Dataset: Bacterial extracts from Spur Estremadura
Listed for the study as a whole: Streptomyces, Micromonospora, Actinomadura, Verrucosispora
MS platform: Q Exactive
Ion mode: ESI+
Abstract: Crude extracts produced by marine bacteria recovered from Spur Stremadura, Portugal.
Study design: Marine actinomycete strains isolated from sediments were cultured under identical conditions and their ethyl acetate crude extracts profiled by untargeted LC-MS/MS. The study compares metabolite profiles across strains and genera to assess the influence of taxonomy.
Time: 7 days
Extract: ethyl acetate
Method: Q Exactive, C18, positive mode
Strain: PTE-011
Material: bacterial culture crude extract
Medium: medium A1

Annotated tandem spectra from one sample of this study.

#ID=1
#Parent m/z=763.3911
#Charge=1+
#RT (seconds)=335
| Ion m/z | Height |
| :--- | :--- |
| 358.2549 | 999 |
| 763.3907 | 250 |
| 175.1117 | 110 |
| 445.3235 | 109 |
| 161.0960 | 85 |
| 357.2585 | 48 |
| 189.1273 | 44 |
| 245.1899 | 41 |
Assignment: Not annotated.

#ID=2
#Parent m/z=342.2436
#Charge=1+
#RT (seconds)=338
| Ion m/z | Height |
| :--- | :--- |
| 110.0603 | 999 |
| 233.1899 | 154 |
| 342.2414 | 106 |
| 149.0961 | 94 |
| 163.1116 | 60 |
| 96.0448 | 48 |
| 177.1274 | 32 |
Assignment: The ion is C22H32NO2+.
Peaks: m/z 96.0448 C5H6NO+; m/z 110.0603 C6H8NO+; m/z 149.0961 C10H13O+; m/z 163.1116 C11H15O+; m/z 233.1899 C16H25O+; m/z 342.2414 precursor

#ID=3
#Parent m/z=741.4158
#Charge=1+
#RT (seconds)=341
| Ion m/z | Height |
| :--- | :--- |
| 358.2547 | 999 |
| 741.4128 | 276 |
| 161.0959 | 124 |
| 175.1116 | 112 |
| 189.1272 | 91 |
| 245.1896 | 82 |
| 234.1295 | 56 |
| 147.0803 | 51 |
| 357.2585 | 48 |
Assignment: Unassigned.

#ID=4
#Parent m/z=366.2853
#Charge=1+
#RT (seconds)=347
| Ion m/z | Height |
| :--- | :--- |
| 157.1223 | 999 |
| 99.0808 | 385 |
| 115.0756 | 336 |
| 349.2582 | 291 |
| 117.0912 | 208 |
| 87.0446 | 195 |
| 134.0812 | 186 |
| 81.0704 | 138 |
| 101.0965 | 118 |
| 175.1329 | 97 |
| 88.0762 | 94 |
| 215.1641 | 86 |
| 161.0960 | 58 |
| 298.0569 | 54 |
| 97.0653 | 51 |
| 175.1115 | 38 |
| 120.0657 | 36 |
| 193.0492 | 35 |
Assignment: The ion is C18H40NO6+.
Peaks: m/z 81.0704 C6H9+; m/z 87.0446 C4H7O2+; m/z 97.0653 C6H9O+; m/z 99.0808 C6H11O+; m/z 101.0965 C6H13O+; m/z 115.0756 C6H11O2+; m/z 117.0912 C6H13O2+; m/z 157.1223 C9H17O2+; m/z 161.0960 C11H13O+; m/z 175.1329 C9H19O3+; m/z 349.2582 C18H37O6+ (NH3 lost)

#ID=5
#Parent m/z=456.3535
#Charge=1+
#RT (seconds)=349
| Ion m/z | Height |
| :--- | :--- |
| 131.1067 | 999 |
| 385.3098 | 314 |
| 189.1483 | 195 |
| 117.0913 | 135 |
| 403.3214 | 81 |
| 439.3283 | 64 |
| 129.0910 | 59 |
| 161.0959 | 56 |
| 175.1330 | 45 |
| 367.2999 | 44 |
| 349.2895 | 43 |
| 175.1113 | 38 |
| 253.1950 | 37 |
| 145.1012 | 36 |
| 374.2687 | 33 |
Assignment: C22H50NO8+; most likely C22H46O8 as [M+NH4]+. No structure assigned. Likely class: Organooxygen compounds.
Peaks: m/z 117.0913 C6H13O2+; m/z 129.0910 C7H13O2+; m/z 131.1067 C7H15O2+; m/z 161.0959 C11H13O+; m/z 175.1330 C9H19O3+; m/z 189.1483 C10H21O3+; m/z 439.3283 C22H47O8+ (NH3 lost)

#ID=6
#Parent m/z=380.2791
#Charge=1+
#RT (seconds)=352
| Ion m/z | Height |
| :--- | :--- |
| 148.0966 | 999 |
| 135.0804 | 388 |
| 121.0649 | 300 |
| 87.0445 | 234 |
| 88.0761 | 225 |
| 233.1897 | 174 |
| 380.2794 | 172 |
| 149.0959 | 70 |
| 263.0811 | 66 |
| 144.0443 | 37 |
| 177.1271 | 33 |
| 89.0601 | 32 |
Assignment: The ion is C22H38NO4+.
Peaks: m/z 87.0445 C4H7O2+; m/z 88.0761 C4H10NO+; m/z 121.0649 C8H9O+; m/z 135.0804 C9H11O+; m/z 148.0966 C6H14NO3+; m/z 149.0959 C10H13O+; m/z 233.1897 C16H25O+; m/z 380.2794 precursor

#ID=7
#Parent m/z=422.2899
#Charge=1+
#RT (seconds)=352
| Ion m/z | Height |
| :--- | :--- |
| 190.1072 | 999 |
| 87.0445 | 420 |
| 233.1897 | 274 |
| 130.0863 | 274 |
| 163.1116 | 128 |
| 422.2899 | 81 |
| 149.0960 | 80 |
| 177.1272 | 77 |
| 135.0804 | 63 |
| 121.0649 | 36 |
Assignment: Ion formula probably C24H40NO5+.
Peaks: m/z 87.0445 C4H7O2+; m/z 130.0863 C6H12NO2+; m/z 135.0804 C9H11O+; m/z 149.0960 C10H13O+; m/z 163.1116 C11H15O+; m/z 177.1272 C12H17O+; m/z 190.1072 C8H16NO4+; m/z 233.1897 C16H25O+; m/z 422.2899 precursor

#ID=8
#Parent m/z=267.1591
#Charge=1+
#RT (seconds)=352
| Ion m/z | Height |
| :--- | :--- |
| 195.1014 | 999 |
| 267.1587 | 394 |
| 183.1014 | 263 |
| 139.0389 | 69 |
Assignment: The ion is C15H23O4+.
Peaks: m/z 139.0389 C7H7O3+; m/z 183.1014 C10H15O3+ (C5H8O lost); m/z 195.1014 C11H15O3+ (C4H8O lost); m/z 267.1587 precursor

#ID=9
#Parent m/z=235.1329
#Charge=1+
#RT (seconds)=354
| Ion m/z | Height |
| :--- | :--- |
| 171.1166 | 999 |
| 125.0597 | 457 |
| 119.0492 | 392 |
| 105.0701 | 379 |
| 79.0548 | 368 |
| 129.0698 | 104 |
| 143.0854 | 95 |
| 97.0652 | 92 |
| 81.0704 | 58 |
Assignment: The ion is C14H19O3+. Likely class: Benzene and substituted derivatives.
Peaks: m/z 79.0548 C6H7+; m/z 81.0704 C6H9+; m/z 97.0652 C6H9O+; m/z 105.0701 C8H9+; m/z 119.0492 C8H7O+; m/z 125.0597 C7H9O2+; m/z 129.0698 C10H9+; m/z 143.0854 C11H11+ (C3H8O3 lost); m/z 171.1166 C13H15+ (CH2O2 + H2O lost)

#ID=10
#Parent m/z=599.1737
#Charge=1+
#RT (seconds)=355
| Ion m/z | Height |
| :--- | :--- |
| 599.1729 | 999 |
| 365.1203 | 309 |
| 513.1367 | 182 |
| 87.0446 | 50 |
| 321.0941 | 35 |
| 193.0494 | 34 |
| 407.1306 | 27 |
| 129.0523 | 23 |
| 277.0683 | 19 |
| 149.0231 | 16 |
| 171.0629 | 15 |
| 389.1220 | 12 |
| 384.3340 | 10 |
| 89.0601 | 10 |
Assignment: C28H32NaO13+; most likely C28H32O13 as [M+Na]+. No structure assigned. Likely class: Carboxylic acids and derivatives.
Structure candidates for C28H32O13 [M+Na]+, most likely first: CC(=O)OCCOC(=O)c1ccccc1C(=O)OCCOCCOC(=O)c1ccccc1C(=O)OCCOCCO (in silico) (0.14); not listed (0.86)
Peaks: m/z 87.0446 C4H7O2+; m/z 129.0523 C4H10NaO3+; m/z 149.0231 C8H5O3+; m/z 171.0629 C6H12NaO4+; m/z 193.0494 C10H9O4+; m/z 277.0683 C12H14NaO6+; m/z 321.0941 C14H18NaO7+; m/z 365.1203 C16H22NaO8+; m/z 407.1306 C18H24NaO9+; m/z 513.1367 C24H26NaO11+ (C4H6O2 lost); m/z 599.1729 precursor

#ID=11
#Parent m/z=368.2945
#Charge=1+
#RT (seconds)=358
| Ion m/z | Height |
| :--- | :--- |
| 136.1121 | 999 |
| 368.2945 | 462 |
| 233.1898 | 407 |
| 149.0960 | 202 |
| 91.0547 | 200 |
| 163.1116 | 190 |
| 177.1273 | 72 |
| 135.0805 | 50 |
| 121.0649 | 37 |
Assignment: C25H38NO+; most likely C25H37NO as [M+H]+. No structure assigned.
Peaks: m/z 91.0547 C7H7+; m/z 135.0805 C9H11O+; m/z 136.1121 C9H14N+; m/z 149.0960 C10H13O+; m/z 163.1116 C11H15O+; m/z 177.1273 C12H17O+; m/z 233.1898 C16H25O+; m/z 368.2945 precursor

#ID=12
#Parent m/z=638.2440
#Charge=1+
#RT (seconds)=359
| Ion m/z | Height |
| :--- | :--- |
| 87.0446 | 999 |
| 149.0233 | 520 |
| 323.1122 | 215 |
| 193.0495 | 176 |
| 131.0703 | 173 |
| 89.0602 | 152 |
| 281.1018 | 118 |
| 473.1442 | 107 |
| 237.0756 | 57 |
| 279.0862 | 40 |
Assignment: C30H40NO14+; most likely C30H36O14 as [M+NH4]+. No structure assigned.
Structure candidates for C30H36O14 [M+NH4]+, most likely first: CC(=O)OCCOCCOC(=O)c1ccccc1C(=O)OCCOCCOC(=O)c1ccccc1C(=O)OCCOCCO (in silico) (0.15); not listed (0.85)
Peaks: m/z 87.0446 C4H7O2+; m/z 89.0602 C4H9O2+; m/z 131.0703 C6H11O3+; m/z 149.0233 C8H5O3+; m/z 193.0495 C10H9O4+; m/z 237.0756 C12H13O5+; m/z 279.0862 C14H15O6+; m/z 281.1018 C14H17O6+; m/z 323.1122 C16H19O7+; m/z 473.1442 C24H25O10+

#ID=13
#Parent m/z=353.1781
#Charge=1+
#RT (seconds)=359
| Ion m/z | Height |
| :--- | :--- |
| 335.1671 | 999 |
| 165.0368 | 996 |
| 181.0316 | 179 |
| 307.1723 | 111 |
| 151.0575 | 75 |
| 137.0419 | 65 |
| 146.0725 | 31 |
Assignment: Ion formula probably C19H29O4S+.
Peaks: m/z 137.0419 C8H9S+; m/z 151.0575 C9H11S+; m/z 165.0368 C9H9OS+; m/z 181.0316 C9H9O2S+; m/z 307.1723 C18H27O2S+ (CH2O2 lost); m/z 335.1671 C19H27O3S+ (H2O lost)

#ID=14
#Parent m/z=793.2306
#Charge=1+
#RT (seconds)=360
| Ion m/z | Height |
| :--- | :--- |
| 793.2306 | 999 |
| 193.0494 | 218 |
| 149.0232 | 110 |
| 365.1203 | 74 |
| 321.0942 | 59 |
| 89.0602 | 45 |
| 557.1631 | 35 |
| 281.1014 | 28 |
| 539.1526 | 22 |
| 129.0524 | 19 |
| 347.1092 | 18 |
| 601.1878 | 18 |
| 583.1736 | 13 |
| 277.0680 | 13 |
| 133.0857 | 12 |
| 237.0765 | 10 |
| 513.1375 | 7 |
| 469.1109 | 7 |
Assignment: C38H42NaO17+; most likely C38H42O17 as [M+Na]+. No structure assigned.
Peaks: m/z 89.0602 C4H9O2+; m/z 129.0524 C4H10NaO3+; m/z 133.0857 C6H13O3+; m/z 149.0232 C8H5O3+; m/z 193.0494 C10H9O4+; m/z 237.0765 C12H13O5+; m/z 277.0680 C12H14NaO6+; m/z 321.0942 C14H18NaO7+; m/z 365.1203 C16H22NaO8+; m/z 539.1526 C26H28NaO11+; m/z 557.1631 C26H30NaO12+; m/z 601.1878 C37H29O8+; m/z 793.2306 precursor

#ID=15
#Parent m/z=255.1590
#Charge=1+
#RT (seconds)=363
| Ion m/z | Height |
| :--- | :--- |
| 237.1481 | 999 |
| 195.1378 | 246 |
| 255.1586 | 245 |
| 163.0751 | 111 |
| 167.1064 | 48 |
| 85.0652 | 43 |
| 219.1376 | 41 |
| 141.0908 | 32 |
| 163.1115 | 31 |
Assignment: C14H23O4+; most likely C14H22O4 as [M+H]+. No structure assigned.
Peaks: m/z 85.0652 C5H9O+; m/z 167.1064 C10H15O2+ (C4H8O2 lost); m/z 195.1378 C12H19O2+ (C2H4O2 lost); m/z 219.1376 C14H19O2+ (2 H2O lost); m/z 237.1481 C14H21O3+ (H2O lost); m/z 255.1586 precursor

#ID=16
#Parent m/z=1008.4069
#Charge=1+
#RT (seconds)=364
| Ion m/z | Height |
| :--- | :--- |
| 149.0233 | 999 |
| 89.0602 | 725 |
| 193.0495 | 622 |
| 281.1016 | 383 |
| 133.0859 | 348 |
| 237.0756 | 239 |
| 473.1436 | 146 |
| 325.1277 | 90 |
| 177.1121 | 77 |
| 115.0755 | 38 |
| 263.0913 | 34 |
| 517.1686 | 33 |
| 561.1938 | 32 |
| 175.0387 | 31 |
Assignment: No confident match or formula.

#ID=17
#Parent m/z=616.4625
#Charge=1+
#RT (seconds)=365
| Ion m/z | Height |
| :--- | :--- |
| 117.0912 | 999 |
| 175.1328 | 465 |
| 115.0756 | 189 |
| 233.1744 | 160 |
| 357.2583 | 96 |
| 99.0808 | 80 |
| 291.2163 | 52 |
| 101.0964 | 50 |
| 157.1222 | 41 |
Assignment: [M+NH4]+ of C30H62O11: PPG (10), CC(O)COC(C)COC(C)COC(C)COC(C)COC(C)COC(C)COC(C)COC(C)COC(C)CO, or an isomer much like it. Likely class: Organooxygen compounds.
Structure candidates for C30H62O11 [M+NH4]+, most likely first: PPG (10), CC(O)COC(C)COC(C)COC(C)COC(C)COC(C)COC(C)COC(C)COC(C)COC(C)CO (0.48); CC(O)COC(C)COC(C)COC(C)COC(C)COCC(C)OCC(C)OCC(C)OCC(C)OCC(C)O (0.10); not listed (0.42)
Peaks: m/z 99.0808 C6H11O+; m/z 101.0964 C6H13O+; m/z 115.0756 C6H11O2+; m/z 117.0912 C6H13O2+; m/z 157.1222 C9H17O2+; m/z 175.1328 C9H19O3+; m/z 233.1744 C12H25O4+; m/z 291.2163 C15H31O5+

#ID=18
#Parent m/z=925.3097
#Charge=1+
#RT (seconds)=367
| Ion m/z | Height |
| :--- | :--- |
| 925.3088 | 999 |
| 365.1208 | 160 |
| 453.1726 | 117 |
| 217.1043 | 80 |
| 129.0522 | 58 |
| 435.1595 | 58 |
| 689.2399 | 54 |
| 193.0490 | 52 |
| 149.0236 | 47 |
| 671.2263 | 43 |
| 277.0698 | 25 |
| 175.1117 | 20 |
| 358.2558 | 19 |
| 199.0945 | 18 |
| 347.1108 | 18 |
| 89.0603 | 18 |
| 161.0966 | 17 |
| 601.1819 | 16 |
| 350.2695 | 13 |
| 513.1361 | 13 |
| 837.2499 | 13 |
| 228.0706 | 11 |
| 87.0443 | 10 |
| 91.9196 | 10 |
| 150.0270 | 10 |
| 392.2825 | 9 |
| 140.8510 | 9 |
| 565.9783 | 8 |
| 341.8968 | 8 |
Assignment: C44H54NaO20+; most likely C44H54O20 as [M+Na]+. No structure assigned. Likely class: Benzene and substituted derivatives.
Structure candidates for C44H54O20 [M+Na]+, most likely first: O=C(OCCOCCO)c1ccccc1C(=O)OCCOCCOC(=O)c1ccccc1C(=O)OCCOCCOC(=O)c1ccccc1C(=O)OCCOCCOCCOCCO (in silico) (0.22); not listed (0.78)
Peaks: m/z 87.0443 C4H7O2+; m/z 89.0603 C4H9O2+; m/z 129.0522 C4H10NaO3+; m/z 149.0236 C8H5O3+; m/z 161.0966 C11H13O+; m/z 175.1117 C12H15O+; m/z 193.0490 C10H9O4+; m/z 199.0945 C8H16NaO4+; m/z 217.1043 C8H18NaO5+; m/z 277.0698 C12H14NaO6+; m/z 347.1108 C16H20NaO7+; m/z 365.1208 C16H22NaO8+; m/z 453.1726 C20H30NaO10+; m/z 513.1361 C24H26NaO11+; m/z 689.2399 C41H37O10+; m/z 925.3088 precursor
